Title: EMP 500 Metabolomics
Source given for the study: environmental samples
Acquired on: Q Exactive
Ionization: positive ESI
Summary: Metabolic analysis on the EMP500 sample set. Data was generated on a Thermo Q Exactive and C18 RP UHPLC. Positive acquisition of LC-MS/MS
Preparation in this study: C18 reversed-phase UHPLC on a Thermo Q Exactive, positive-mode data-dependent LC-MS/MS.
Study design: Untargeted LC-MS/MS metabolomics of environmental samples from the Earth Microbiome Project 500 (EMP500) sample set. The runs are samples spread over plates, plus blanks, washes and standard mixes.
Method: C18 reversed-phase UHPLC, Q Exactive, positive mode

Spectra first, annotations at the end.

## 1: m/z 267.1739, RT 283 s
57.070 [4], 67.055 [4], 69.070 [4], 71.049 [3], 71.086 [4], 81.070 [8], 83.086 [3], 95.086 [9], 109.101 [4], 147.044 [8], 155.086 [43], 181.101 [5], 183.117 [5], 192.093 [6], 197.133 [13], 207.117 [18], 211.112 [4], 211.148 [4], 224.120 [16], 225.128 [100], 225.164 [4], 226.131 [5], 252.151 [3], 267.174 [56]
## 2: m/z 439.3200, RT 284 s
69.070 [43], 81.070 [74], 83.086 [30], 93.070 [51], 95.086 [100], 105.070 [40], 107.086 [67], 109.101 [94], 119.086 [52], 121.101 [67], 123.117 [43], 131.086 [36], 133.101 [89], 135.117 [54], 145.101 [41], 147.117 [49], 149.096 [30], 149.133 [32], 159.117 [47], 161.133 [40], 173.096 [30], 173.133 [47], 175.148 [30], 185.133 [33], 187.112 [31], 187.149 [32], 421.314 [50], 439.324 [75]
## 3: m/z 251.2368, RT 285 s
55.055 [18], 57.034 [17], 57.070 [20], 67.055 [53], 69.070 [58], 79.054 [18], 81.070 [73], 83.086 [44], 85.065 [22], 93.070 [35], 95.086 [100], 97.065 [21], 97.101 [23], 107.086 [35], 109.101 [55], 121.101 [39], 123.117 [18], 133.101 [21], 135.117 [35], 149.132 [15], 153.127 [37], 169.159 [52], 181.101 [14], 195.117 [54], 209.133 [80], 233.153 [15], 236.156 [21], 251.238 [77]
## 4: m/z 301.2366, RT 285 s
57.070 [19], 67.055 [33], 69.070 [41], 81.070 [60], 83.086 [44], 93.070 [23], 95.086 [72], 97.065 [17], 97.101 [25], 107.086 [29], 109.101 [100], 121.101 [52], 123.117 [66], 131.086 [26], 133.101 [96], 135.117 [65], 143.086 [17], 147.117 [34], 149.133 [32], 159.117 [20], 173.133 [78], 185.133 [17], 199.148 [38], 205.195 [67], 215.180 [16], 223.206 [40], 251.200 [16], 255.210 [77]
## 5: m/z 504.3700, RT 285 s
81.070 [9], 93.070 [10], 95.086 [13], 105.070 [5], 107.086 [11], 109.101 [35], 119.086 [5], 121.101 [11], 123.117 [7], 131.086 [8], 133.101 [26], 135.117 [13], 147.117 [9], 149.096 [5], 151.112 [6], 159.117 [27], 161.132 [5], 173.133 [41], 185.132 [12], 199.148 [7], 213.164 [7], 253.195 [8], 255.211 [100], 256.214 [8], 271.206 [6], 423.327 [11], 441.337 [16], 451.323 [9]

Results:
1 (267.1739): Composition C19H23O+; not identified further.
2 (439.3200): Level 3: related to the [M+H-H2O]+ ion of enoxolone, CC1(C(=O)O)CCC2(C)CCC3(C)C(=CC(=O)C4C5(C)CCC(O)C(C)(C)C5CCC43C)C2C1, with -CH2 (-14.0157 Da). That gives C29H43O3+. Treat the relationship as a lead only.
3 (251.2368): Composition C17H31O+; not identified further.
4 (301.2366): Likely formula C17H32O4 ([M+H]+, ion C17H33O4+).
5 (504.3700): Likely formula C30H46O5 ([M+NH4]+, ion C30H50NO5+).
